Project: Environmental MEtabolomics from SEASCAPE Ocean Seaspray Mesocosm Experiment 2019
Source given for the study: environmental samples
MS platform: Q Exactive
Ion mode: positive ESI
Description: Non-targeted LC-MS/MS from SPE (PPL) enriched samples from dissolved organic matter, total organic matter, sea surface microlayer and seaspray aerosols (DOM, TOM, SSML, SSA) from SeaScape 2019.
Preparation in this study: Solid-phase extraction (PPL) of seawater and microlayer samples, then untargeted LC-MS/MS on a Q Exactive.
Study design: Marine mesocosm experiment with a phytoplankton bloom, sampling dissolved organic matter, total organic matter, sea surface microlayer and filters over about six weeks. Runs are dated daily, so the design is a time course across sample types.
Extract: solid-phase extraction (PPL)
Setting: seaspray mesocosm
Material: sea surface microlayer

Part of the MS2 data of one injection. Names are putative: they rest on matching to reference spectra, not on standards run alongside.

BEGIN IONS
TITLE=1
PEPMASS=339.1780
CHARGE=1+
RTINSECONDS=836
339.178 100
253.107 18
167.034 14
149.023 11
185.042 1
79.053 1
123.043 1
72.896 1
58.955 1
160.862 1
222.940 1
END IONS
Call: C18H27O6+; most likely C18H26O6 as [M+H]+. No structure assigned.
Fragment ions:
  m/z 339.178 C18H27O6+ precursor
  m/z 253.107 C13H17O5+ (loss of C5H10O)
  m/z 167.034 C8H7O4+
  m/z 149.023 C8H5O3+
  m/z 79.053 C6H7+
Candidates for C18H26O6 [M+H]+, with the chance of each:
  0.29 bis(3-hydroxy-2,2-dimethylpropyl) benzene-1,4-dicarboxylate, CC(C)(CO)COC(=O)c1ccc(C(=O)OCC(C)(C)CO)cc1
  0.19 bis(5-hydroxypentyl) benzene-1,4-dicarboxylate, O=C(OCCCCCO)c1ccc(C(=O)OCCCCCO)cc1
  0.52 something else

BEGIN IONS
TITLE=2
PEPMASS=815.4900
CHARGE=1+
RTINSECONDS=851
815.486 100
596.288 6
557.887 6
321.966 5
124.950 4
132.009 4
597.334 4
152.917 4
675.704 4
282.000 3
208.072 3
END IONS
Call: No confident match or formula.

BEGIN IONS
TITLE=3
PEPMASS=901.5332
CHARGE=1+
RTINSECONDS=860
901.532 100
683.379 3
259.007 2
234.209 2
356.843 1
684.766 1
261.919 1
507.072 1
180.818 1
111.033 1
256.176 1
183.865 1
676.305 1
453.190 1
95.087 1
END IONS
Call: No confident match or formula.

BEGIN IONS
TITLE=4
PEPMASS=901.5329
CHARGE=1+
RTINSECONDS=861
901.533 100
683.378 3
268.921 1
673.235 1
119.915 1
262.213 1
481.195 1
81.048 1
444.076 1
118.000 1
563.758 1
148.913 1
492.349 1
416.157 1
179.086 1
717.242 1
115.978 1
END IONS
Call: Unassigned.

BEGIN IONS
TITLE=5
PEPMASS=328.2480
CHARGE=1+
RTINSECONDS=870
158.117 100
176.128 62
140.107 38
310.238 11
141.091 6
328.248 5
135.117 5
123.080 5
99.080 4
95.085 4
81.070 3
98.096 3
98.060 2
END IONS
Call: C18H33NO4, [M+H]+, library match (level 2). SMILES CC(C)CC1NC(=O)CCCCCCCC(C)OC(=O)CC1O Regioisomers cannot be ruled out by MS2.
Fragment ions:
  m/z 328.248 C18H34NO4+ precursor
  m/z 310.238 C18H32NO3+ (loss of H2O)
  m/z 176.128 C8H18NO3+
  m/z 158.117 C8H16NO2+
  m/z 140.107 C8H14NO+
  m/z 135.117 C10H15+
  m/z 123.080 C8H11O+

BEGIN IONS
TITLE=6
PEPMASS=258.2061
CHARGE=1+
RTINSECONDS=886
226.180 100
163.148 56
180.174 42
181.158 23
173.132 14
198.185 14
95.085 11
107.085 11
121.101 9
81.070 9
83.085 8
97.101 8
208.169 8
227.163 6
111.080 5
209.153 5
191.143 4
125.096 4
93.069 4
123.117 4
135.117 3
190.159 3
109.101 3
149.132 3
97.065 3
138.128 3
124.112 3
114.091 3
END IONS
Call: C14H28NO3+; most likely C14H27NO3 as [M+H]+. No structure assigned.
Fragment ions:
  m/z 227.163 C13H23O3+ (loss of CH5N)
  m/z 226.180 C13H24NO2+ (loss of CH4O)
  m/z 209.153 C13H21O2+ (loss of CH7NO)
  m/z 208.169 C13H22NO+ (loss of CH6O2)
  m/z 198.185 C12H24NO+ (loss of C2H4O2)
  m/z 191.143 C13H19O+ (loss of CH9NO2)
  m/z 181.158 C12H21O+ (loss of C2H7NO2)
  m/z 180.174 C12H22N+ (loss of C2H6O3)
  m/z 173.132 C13H17+ (loss of CH11NO3)
  m/z 163.148 C12H19+ (loss of C2H9NO3)
  m/z 125.096 C8H13O+
  m/z 121.101 C9H13+
  m/z 111.080 C7H11O+
  m/z 107.085 C8H11+
  m/z 97.101 C7H13+
  m/z 95.085 C7H11+
  m/z 83.085 C6H11+
  m/z 81.070 C6H9+
Candidates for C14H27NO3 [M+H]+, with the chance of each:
  0.09 COC(=O)CCCCCCCCCCCC(N)=O (in silico)
  0.03 14-amino-14-oxotetradecanoic acid, NC(=O)CCCCCCCCCCCCC(=O)O (in silico)
  0.88 something else

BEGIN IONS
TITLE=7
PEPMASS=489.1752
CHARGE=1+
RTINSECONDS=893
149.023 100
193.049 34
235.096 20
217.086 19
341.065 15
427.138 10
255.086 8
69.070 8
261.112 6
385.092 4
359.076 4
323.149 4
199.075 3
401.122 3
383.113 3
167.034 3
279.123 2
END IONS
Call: Composition C25H29O10+; not identified further.
Fragment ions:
  m/z 427.138 C23H23O8+ (loss of C2H6O2)
  m/z 385.092 C20H17O8+
  m/z 359.076 C18H15O8+
  m/z 341.065 C18H13O7+
  m/z 323.149 C17H23O6+
  m/z 261.112 C15H17O4+
  m/z 255.086 C12H15O6+
  m/z 235.096 C13H15O4+
  m/z 217.086 C13H13O3+
  m/z 193.049 C10H9O4+
  m/z 149.023 C8H5O3+
  m/z 69.070 C5H9+

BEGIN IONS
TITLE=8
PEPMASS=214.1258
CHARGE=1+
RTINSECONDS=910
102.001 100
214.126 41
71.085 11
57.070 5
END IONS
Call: Octhilinone, CCCCCCCCn1sccc1=O; C11H19NOS, [M+H]+. No standard was run.
Fragment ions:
  m/z 214.126 C11H20NOS+ precursor
  m/z 102.001 C3H4NOS+
  m/z 71.085 C5H11+ from *CCCCC
  m/z 57.070 C4H9+ from *CCCC
Candidates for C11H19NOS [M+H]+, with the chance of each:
  0.97 Octhilinone, CCCCCCCCn1sccc1=O
  0.03 something else
